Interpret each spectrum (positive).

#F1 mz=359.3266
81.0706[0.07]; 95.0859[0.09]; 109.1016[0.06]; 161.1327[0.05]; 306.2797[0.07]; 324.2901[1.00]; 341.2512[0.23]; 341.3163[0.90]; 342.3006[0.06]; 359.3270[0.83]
C20H43N2O3+; most likely C20H42N2O3 as [M+H]+. No structure assigned. Confidence 0.86. Retention time: 4.6 min.
Assigned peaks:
- 81.0706 = C6H9+
- 95.0859 = C7H11+
- 109.1016 = C8H13+
- 161.1327 = C12H17+
- 306.2797 = C20H36NO+
- 324.2901 = C20H38NO2+
- 341.3163 = C20H41N2O2+
- 342.3006 = C20H40NO3+
- 359.3270 = C20H43N2O3+ (precursor)
Candidates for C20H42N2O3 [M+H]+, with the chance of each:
- NCCCCNC(=O)CCCCCCCCC(O)CCCCCCO (in silico), p=8%
- NCCCCNC(=O)CCCCCCCC(O)CCCCCCCO (in silico), p=7%
- none of these, p=85%

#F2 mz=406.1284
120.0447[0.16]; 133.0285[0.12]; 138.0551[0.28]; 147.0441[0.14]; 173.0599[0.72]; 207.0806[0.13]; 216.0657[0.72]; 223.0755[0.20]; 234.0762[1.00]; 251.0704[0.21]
C23H20NO6+; most likely C23H19NO6 as [M+H]+. No structure assigned. Likely class: Benzene and substituted derivatives. Confidence 0.87. Retention time: 4.7 min.
Assigned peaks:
- 120.0447 = C7H6NO+
- 133.0285 = C8H5O2+
- 138.0551 = C7H8NO2+
- 147.0441 = C9H7O2+
- 173.0599 = C11H9O2+
- 207.0806 = C15H11O+
- 216.0657 = C12H10NO3+
- 223.0755 = C15H11O2+
- 234.0762 = C12H12NO4+
- 251.0704 = C16H11O3+

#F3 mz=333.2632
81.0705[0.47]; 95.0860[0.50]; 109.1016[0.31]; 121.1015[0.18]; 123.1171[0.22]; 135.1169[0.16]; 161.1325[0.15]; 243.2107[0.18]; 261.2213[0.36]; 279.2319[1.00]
C18H37O5+; most likely C18H36O5 as [M+H]+. No structure assigned. Likely class: Fatty Acyls. Confidence 1.00. Retention time: 4.7 min.
Assigned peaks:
- 81.0705 = C6H9+
- 95.0860 = C7H11+
- 109.1016 = C8H13+
- 123.1171 = C9H15+
- 135.1169 = C10H15+
- 161.1325 = C12H17+
- 243.2107 = C18H27+
- 261.2213 = C18H29O+
- 279.2319 = C18H31O2+

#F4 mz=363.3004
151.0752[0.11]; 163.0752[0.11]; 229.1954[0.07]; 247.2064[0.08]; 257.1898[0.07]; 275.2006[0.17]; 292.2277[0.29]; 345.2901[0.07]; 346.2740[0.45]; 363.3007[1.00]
Composition C22H39N2O2+; not identified further. Confidence 0.97. Retention time: 4.7 min.
Assigned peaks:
- 151.0752 = C9H11O2+
- 163.0752 = C10H11O2+
- 229.1954 = C17H25+
- 247.2064 = C17H27O+
- 275.2006 = C18H27O2+
- 292.2277 = C18H30NO2+
- 345.2901 = C22H37N2O+
- 346.2740 = C22H36NO2+
- 363.3007 = C22H39N2O2+ (precursor)

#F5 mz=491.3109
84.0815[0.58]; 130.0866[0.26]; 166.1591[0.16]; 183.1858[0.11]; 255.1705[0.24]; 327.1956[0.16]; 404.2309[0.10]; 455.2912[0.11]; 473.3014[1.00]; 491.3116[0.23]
Tentative composition C27H43N2O6+. Confidence 0.77. Retention time: 4.8 min.
Assigned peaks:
- 84.0815 = C5H10N+
- 130.0866 = C6H12NO2+
- 166.1591 = C11H20N+
- 183.1858 = C11H23N2+
- 255.1705 = C13H23N2O3+
- 327.1956 = C21H27O3+
- 404.2309 = C22H32N2O5+•
- 455.2912 = C27H39N2O4+
- 473.3014 = C27H41N2O5+
- 491.3116 = C27H43N2O6+ (precursor)

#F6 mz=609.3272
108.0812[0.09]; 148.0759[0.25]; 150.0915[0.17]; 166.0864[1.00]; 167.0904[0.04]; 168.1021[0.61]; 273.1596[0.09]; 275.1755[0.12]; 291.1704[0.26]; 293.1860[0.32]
Composition C33H45N4O7+; not identified further. Confidence 0.96. Retention time: 4.8 min.
Assigned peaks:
- 108.0812 = C7H10N+
- 148.0759 = C9H10NO+
- 150.0915 = C9H12NO+
- 166.0864 = C9H12NO2+
- 168.1021 = C9H14NO2+
- 273.1596 = C16H21N2O2+
- 275.1755 = C16H23N2O2+
- 291.1704 = C16H23N2O3+
- 293.1860 = C16H25N2O3+

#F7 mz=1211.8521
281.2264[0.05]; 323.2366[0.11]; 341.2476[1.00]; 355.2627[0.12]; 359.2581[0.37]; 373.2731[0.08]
Unassigned. Retention time: 4.9 min.

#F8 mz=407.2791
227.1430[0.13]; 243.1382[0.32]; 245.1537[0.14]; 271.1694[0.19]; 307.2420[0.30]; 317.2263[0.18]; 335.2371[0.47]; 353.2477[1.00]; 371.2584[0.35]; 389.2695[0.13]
C24H38O5, seen as [M+H]+. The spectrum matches 3-alpha-7-beta-12-keto, CC(CCC(=O)O)C1CCC2C3C(O)CC4CC(O)CCC4(C)C3CC(=O)C12C (MSI level 2). Class: Lipids and lipid-like molecules > Steroids and steroid derivatives. Retention time: 4.9 min.
Assigned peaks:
- 245.1537 = C16H21O2+
- 307.2420 = C23H31+
- 317.2263 = C24H29+
- 335.2371 = C24H31O+
- 353.2477 = C24H33O2+
- 371.2584 = C24H35O3+
- 389.2695 = C24H37O4+

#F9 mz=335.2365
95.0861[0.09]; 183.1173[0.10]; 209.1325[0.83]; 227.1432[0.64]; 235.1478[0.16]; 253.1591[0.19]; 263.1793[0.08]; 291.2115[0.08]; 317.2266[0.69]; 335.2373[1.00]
Tentative composition C24H31O+. Confidence 0.85. Retention time: 4.9 min.
Assigned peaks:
- 95.0861 = C7H11+
- 183.1173 = C14H15+
- 209.1325 = C16H17+
- 227.1432 = C16H19O+
- 235.1478 = C18H19+
- 253.1591 = C18H21O+
- 263.1793 = C20H23+
- 291.2115 = C22H27+
- 317.2266 = C24H29+
- 335.2373 = C24H31O+ (precursor)

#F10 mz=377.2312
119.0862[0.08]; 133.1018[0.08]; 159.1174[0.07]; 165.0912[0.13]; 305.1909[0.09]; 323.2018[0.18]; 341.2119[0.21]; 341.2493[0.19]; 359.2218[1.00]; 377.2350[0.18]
Tentative composition C22H33O5+. Confidence 0.75. Retention time: 5.0 min.
Assigned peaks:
- 119.0862 = C9H11+
- 133.1018 = C10H13+
- 159.1174 = C12H15+
- 165.0912 = C10H13O2+
- 305.1909 = C22H25O+
- 323.2018 = C22H27O2+
- 341.2119 = C22H29O3+
- 359.2218 = C22H31O4+
- 377.2350 = C22H33O5+ (precursor)

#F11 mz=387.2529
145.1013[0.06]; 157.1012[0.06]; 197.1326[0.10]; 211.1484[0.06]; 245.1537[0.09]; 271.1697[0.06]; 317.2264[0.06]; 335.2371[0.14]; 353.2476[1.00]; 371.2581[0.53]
Level 3: related to the [M+H-2H2O]+ ion of 1beta-Hydroxycholic acid, CC(CCC(=O)O)C1CCC2C3C(O)CC4CC(O)CC(O)C4(C)C3CC(O)C12C, with -H2 (-2.0157 Da). Ion formula C24H35O4+. The link is tentative. Retention time: 5.0 min.
Assigned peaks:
- 145.1013 = C11H13+
- 157.1012 = C12H13+
- 197.1326 = C15H17+
- 211.1484 = C16H19+
- 245.1537 = C16H21O2+
- 271.1697 = C18H23O2+

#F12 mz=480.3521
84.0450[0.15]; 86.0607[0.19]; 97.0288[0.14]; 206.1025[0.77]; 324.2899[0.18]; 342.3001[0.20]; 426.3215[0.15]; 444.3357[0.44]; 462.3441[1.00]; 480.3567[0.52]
C24H50NO8+; most likely C24H49NO8 as [M+H]+. No structure assigned. Confidence 0.97. Retention time: 5.1 min.
Assigned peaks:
- 84.0450 = C4H6NO+
- 86.0607 = C4H8NO+
- 97.0288 = C5H5O2+
- 206.1025 = C8H16NO5+
- 342.3001 = C20H40NO3+
- 426.3215 = C24H44NO5+
- 462.3441 = C24H48NO7+
- 480.3567 = C24H50NO8+ (precursor)

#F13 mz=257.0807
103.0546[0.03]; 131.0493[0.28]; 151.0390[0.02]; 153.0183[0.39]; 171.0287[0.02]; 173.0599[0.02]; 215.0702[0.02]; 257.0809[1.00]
Level 2: Pinocembrin | C15H12O4 | [M+H]+ | O=C1CC(c2ccccc2)Oc2cc(O)cc(O)c21. (Phenylpropanoids and polyketides > Flavonoids). Retention time: 5.3 min.
Assigned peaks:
- 103.0546 = C8H7+
- 131.0493 = C9H7O+
- 151.0390 = C8H7O3+
- 153.0183 = C7H5O4+
- 173.0599 = C11H9O2+
- 215.0702 = C13H11O3+
- 257.0809 = C15H13O4+ (precursor)

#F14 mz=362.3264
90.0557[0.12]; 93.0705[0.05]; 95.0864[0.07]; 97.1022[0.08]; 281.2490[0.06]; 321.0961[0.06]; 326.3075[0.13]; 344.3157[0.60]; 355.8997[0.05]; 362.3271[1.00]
C20H44NO4+; most likely C20H43NO4 as [M+H]+. No structure assigned. Confidence 0.93. Retention time: 5.3 min.
Assigned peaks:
- 90.0557 = C3H8NO2+
- 93.0705 = C7H9+
- 95.0864 = C7H11+
- 97.1022 = C7H13+
- 281.2490 = C18H33O2+
- 344.3157 = C20H42NO3+
- 362.3271 = C20H44NO4+ (precursor)

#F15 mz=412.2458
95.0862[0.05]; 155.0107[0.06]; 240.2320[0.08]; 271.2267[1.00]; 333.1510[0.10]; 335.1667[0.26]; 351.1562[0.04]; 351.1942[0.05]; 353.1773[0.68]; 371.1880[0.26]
LPE 13:0, C18H38NO7P, [M+H]+; lysophosphatidylethanolamine by its class-specific fragments. Retention time: 5.3 min.
Assigned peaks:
- 95.0862 = C7H11+
- 155.0107 = C3H8O5P+
- 240.2320 = C15H30NO+
- 271.2267 = C16H31O3+
- 351.1942 = C16H32O6P+

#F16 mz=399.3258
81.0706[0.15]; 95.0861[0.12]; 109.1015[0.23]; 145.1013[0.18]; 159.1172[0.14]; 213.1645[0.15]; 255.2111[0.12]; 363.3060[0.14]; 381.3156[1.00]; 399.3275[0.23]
Level 3: related to the [M+H]+ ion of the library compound, CC(C)CCCC(C)C1CCC2C3CC4OC45CC(O)CCC5(C)C3CCC12C, with -H4 (-4.0313 Da). Ion C27H43O2+, neutral C27H42O2. Reads as four fewer hydrogens (two more double bonds or rings). The scaffold is a hypothesis. Retention time: 5.4 min.
Assigned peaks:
- 81.0706 = C6H9+
- 95.0861 = C7H11+
- 109.1015 = C8H13+
- 145.1013 = C11H13+
- 159.1172 = C12H15+
- 213.1645 = C16H21+
- 255.2111 = C19H27+
- 363.3060 = C27H39+
- 381.3156 = C27H41O+
- 399.3275 = C27H43O2+ (precursor)

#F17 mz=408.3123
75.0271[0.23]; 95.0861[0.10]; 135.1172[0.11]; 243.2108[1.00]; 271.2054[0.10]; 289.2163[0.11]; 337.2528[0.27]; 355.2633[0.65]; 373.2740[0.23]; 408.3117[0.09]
Composition C24H42NO4+; not identified further. Likely class: Steroids and steroid derivatives. Confidence 0.98. Retention time: 5.8 min.
Assigned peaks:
- 95.0861 = C7H11+
- 135.1172 = C10H15+
- 243.2108 = C18H27+
- 289.2163 = C19H29O2+
- 337.2528 = C24H33O+
- 355.2633 = C24H35O2+
- 373.2740 = C24H37O3+
- 408.3117 = C24H42NO4+ (precursor)
Candidates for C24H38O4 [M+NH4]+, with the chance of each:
- 3alpha,12beta-Dihydroxy-5beta-chol-9(11)-en-24-oic Acid, CC(CCC(=O)O)C1CCC2C3CCC4CC(O)CCC4(C)C3=CC(O)C12C, p=6%
- 7alpha-hydroxy-3-oxo-5beta-cholan-24-oate, CC(CCC(=O)O)C1CCC2C3C(O)CC4CC(=O)CCC4(C)C3CCC12C, p=5%
- none of these, p=89%

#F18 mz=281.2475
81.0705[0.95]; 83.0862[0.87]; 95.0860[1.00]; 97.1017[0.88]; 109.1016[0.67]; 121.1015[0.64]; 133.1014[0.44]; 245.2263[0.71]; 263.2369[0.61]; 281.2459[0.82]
FA 18:2, C18H32O2, [M+H]+ (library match). Compound class: fatty acid. Retention time: 6.0 min.
Assigned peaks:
- 81.0705 = C6H9+
- 83.0862 = C6H11+
- 95.0860 = C7H11+
- 97.1017 = C7H13+
- 109.1016 = C8H13+
- 133.1014 = C10H13+
- 245.2263 = C18H29+
- 263.2369 = C18H31O+
- 281.2459 = C18H33O2+ (precursor)

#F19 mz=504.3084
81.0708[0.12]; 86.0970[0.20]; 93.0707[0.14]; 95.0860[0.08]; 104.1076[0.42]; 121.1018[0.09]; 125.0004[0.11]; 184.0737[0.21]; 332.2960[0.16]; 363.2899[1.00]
Composition C25H47NO7P+; not identified further. Likely class: Glycerophospholipids. Confidence 1.00. Retention time: 6.0 min.
Assigned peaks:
- 81.0708 = C6H9+
- 86.0970 = C5H12N+
- 93.0707 = C7H9+
- 95.0860 = C7H11+
- 104.1076 = C5H14NO+
- 125.0004 = C2H6O4P+
- 184.0737 = C5H15NO4P+
- 332.2960 = C22H38NO+
- 363.2899 = C23H39O3+

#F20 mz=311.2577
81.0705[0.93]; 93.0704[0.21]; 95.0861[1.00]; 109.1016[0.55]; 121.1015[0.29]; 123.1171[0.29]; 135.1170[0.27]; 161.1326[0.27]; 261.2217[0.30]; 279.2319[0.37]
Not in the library, but it fragments like FA 20:2 offset by +1.9793 = +O -CH2. So [M+H]+ of C19H34O3. The formula is firmer than the structure. Retention time: 6.1 min.
Assigned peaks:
- 81.0705 = C6H9+
- 93.0704 = C7H9+
- 95.0861 = C7H11+
- 109.1016 = C8H13+
- 123.1171 = C9H15+
- 135.1170 = C10H15+
- 161.1326 = C12H17+

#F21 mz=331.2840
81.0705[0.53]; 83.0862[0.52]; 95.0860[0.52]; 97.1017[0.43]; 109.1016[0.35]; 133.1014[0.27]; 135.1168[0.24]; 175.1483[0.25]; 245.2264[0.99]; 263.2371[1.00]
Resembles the [M+H]+ spectrum of Neodihydroprotolichesterinic acid (CC1C(=O)OC(CCCCCCCCCC(C)(C)C)C1C(=O)O, m/z 327.2530); the precursor differs by +H4. So [M+H]+ of C19H38O4. Treat the relationship as a lead only. Retention time: 6.2 min.
Assigned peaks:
- 81.0705 = C6H9+
- 83.0862 = C6H11+
- 95.0860 = C7H11+
- 97.1017 = C7H13+
- 109.1016 = C8H13+
- 133.1014 = C10H13+
- 135.1168 = C10H15+
- 175.1483 = C13H19+
- 245.2264 = C18H29+
- 263.2371 = C18H31O+

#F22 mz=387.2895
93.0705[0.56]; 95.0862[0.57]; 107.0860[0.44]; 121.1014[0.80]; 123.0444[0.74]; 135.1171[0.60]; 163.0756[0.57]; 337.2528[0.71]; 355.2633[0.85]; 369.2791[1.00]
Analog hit: Methyl Deoxycholate | COC(=O)CCC(C)C1CCC2C3CCC4CC(O)CCC4(C)C3CC(O)C12C | [M+H-H2O]+ | delta -2.0157 | -H2. That gives C25H39O3+. The link is tentative. Retention time: 6.6 min.
Assigned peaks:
- 93.0705 = C7H9+
- 95.0862 = C7H11+
- 107.0860 = C8H11+
- 135.1171 = C10H15+
- 337.2528 = C24H33O+
- 355.2633 = C24H35O2+
- 369.2791 = C25H37O2+

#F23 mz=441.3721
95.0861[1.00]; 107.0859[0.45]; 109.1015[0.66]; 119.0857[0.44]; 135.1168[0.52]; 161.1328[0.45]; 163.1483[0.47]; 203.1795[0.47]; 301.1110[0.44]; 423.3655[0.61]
Composition C30H49O2+; not identified further. Confidence 1.00. Retention time: 6.7 min.
Assigned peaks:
- 95.0861 = C7H11+
- 107.0859 = C8H11+
- 109.1015 = C8H13+
- 119.0857 = C9H11+
- 135.1168 = C10H15+
- 161.1328 = C12H17+
- 163.1483 = C12H19+
- 203.1795 = C15H23+

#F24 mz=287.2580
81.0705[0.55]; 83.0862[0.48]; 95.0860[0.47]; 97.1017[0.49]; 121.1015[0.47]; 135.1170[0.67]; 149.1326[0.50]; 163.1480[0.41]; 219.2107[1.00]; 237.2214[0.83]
C17H35O3+; most likely C17H34O3 as [M+H]+. No structure assigned. Likely class: Fatty Acyls. Confidence 0.99. Retention time: 6.9 min.
Assigned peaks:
- 81.0705 = C6H9+
- 83.0862 = C6H11+
- 95.0860 = C7H11+
- 97.1017 = C7H13+
- 135.1170 = C10H15+
- 149.1326 = C11H17+
- 219.2107 = C16H27+
- 237.2214 = C16H29O+

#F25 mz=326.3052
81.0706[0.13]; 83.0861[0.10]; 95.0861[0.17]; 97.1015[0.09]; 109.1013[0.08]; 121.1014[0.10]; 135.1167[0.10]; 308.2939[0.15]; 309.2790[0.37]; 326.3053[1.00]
Composition C20H40NO2+; not identified further. Likely class: Organonitrogen compounds. Confidence 1.00. Retention time: 7.0 min.
Assigned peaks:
- 81.0706 = C6H9+
- 83.0861 = C6H11+
- 95.0861 = C7H11+
- 97.1015 = C7H13+
- 109.1013 = C8H13+
- 135.1167 = C10H15+
- 309.2790 = C20H37O2+
- 326.3053 = C20H40NO2+ (precursor)

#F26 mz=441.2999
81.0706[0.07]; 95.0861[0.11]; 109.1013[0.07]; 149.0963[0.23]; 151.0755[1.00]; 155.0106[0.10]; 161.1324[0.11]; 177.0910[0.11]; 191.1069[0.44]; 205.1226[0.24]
Composition C28H41O4+; not identified further. Likely class: Prenol lipids. Confidence 1.00. Retention time: 7.2 min.
Assigned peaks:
- 81.0706 = C6H9+
- 95.0861 = C7H11+
- 109.1013 = C8H13+
- 149.0963 = C10H13O+
- 151.0755 = C9H11O2+
- 161.1324 = C12H17+
- 177.0910 = C11H13O2+
- 191.1069 = C12H15O2+
- 205.1226 = C13H17O2+

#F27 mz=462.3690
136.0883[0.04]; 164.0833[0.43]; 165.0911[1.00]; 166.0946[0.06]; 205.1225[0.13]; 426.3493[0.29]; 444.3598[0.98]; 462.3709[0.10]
C27H48N3O3+ fits the precursor and fragments; [M+H]+ of C27H47N3O3. Structure not assigned. Retention time: 7.4 min.
Assigned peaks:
- 164.0833 = C10H12O2+•
- 165.0911 = C10H13O2+
- 205.1225 = C13H17O2+
- 426.3493 = C27H44N3O+
- 444.3598 = C27H46N3O2+
- 462.3709 = C27H48N3O3+ (precursor)

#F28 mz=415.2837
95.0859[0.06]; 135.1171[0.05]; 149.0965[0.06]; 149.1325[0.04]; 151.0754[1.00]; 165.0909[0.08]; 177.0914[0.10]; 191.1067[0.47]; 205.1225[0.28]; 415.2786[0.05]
C26H39O4+; most likely C26H38O4 as [M+H]+. No structure assigned. Confidence 0.91. Retention time: 7.4 min.
Assigned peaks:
- 95.0859 = C7H11+
- 135.1171 = C10H15+
- 149.0965 = C10H13O+
- 149.1325 = C11H17+
- 151.0754 = C9H11O2+
- 165.0909 = C10H13O2+
- 177.0914 = C11H13O2+
- 191.1067 = C12H15O2+
- 205.1225 = C13H17O2+
Candidates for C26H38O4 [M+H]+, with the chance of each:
- COC(=O)CCC(C)=CCCC(C)=CCCC1(C)CCc2cc(O)c(C)c(C)c2O1 (in silico), p=15%
- 11'-Carboxy-alpha-tocotrienol, CC(=CCCC1(C)CCc2c(C)c(O)c(C)c(C)c2O1)CCC=C(C)CCC(=O)O, p=5%
- COC(=O)CCC(C)=CCCC(C)=CCCC1(C)CCc2cc(OC)cc(C)c2O1 (in silico), p=3%
- none of these, p=77%

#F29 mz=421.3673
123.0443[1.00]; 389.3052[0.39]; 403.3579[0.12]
C27H49O3+; most likely C27H48O3 as [M+H]+. No structure assigned. Likely class: Fatty Acyls. Confidence 0.97. Retention time: 7.8 min.
Assigned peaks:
- 123.0443 = C7H7O2+
- 403.3579 = C27H47O2+
Candidates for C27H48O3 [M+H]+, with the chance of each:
- 5-(2-hydroxyhenicosyl)benzene-1,3-diol, CCCCCCCCCCCCCCCCCCCC(O)Cc1cc(O)cc(O)c1 (in silico), p=13%
- none of these, p=87%

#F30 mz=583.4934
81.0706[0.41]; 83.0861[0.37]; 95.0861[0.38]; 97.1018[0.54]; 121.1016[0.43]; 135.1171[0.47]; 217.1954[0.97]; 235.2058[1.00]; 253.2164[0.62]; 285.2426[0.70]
Formula only (level 4): C35H66O6, [M+H]+. Retention time: 8.2 min.
Assigned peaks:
- 81.0706 = C6H9+
- 83.0861 = C6H11+
- 95.0861 = C7H11+
- 97.1018 = C7H13+
- 135.1171 = C10H15+
- 217.1954 = C16H25+
- 235.2058 = C16H27O+
- 253.2164 = C16H29O2+
- 285.2426 = C17H33O3+

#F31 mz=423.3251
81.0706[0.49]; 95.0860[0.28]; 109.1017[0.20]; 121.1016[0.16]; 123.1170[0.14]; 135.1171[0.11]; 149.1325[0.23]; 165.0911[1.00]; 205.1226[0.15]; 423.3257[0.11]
Composition C29H43O2+; not identified further. Likely class: Prenol lipids. Confidence 1.00. Retention time: 8.3 min.
Assigned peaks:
- 81.0706 = C6H9+
- 95.0860 = C7H11+
- 109.1017 = C8H13+
- 123.1170 = C9H15+
- 135.1171 = C10H15+
- 149.1325 = C11H17+
- 165.0911 = C10H13O2+
- 205.1226 = C13H17O2+
- 423.3257 = C29H43O2+ (precursor)
Candidates, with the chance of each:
- Vatiquinone, CC(C)=CCCC(C)=CCCC(C)=CCCC(C)(O)CCC1=C(C)C(=O)C(C)=C(C)C1=O as [M+H-H2O]+, p=30%
- CC(C)=CCCC(C)=CC=CC(C)=CCCC1(C)CCc2c(C)c(O)c(C)c(C)c2O1 as [M+H]+, p=10%
- none of these, p=60%

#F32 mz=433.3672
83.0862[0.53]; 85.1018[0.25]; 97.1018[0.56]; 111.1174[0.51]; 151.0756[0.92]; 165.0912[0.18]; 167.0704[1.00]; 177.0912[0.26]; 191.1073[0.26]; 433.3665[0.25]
Composition C28H49O3+; not identified further. Likely class: Prenol lipids. Confidence 1.00. Retention time: 9.2 min.
Assigned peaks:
- 83.0862 = C6H11+
- 85.1018 = C6H13+
- 97.1018 = C7H13+
- 111.1174 = C8H15+
- 151.0756 = C9H11O2+
- 165.0912 = C10H13O2+
- 167.0704 = C9H11O3+
- 177.0912 = C11H13O2+
- 191.1073 = C12H15O2+
- 433.3665 = C28H49O3+ (precursor)
Candidates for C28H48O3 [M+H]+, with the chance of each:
- Cc1c(C)c2c(c(O)c1O)CCC(C)(CCCC(C)CCCC(C)CCCC(C)C)O2, p=24%
- CC1=C(C)C2(O)OC(C)(CCCC(C)CCCC(C)CCCC(C)C)CCC2=CC1=O, p=12%
- Cc1cc(O)c(CO)c2c1OC(C)(CCCC(C)CCCC(C)CCCC(C)C)CC2, p=9%
- beta-Tocopheryl quinone, CC1=CC(=O)C(C)=C(CCC(C)(O)CCCC(C)CCCC(C)CCCC(C)C)C1=O, p=4%
- COc1cc2c(c(C)c1O)OC(C)(CCCC(C)CCCC(C)CCCC(C)C)CC2, p=3%
- none of these, p=48%

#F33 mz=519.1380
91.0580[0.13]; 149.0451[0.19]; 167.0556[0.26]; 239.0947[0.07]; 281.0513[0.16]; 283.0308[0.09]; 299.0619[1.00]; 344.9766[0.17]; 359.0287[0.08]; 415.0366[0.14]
No annotation. Retention time: 9.5 min.

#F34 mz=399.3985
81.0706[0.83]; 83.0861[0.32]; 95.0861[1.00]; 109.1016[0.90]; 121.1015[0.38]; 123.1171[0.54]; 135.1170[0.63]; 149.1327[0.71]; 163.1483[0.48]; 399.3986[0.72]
Composition C29H51+; not identified further. Likely class: Steroids and steroid derivatives. Confidence 0.92. Retention time: 10.1 min.
Assigned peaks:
- 81.0706 = C6H9+
- 83.0861 = C6H11+
- 95.0861 = C7H11+
- 109.1016 = C8H13+
- 123.1171 = C9H15+
- 135.1170 = C10H15+
- 149.1327 = C11H17+
- 163.1483 = C12H19+
- 399.3986 = C29H51+ (precursor)

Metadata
Species: Mus musculus
Acquired on: Q Exactive
Study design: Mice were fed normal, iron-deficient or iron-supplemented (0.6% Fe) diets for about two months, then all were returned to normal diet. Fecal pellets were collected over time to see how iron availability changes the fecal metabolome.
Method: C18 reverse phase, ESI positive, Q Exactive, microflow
Health: healthy
Treatment: iron-deficient diet
Material: feces
Time: day 4
Extract: methanol-water (4:1)
Diet phase: returned to normal diet
Dataset: 09182020 Mouse diet study microflow
Accession: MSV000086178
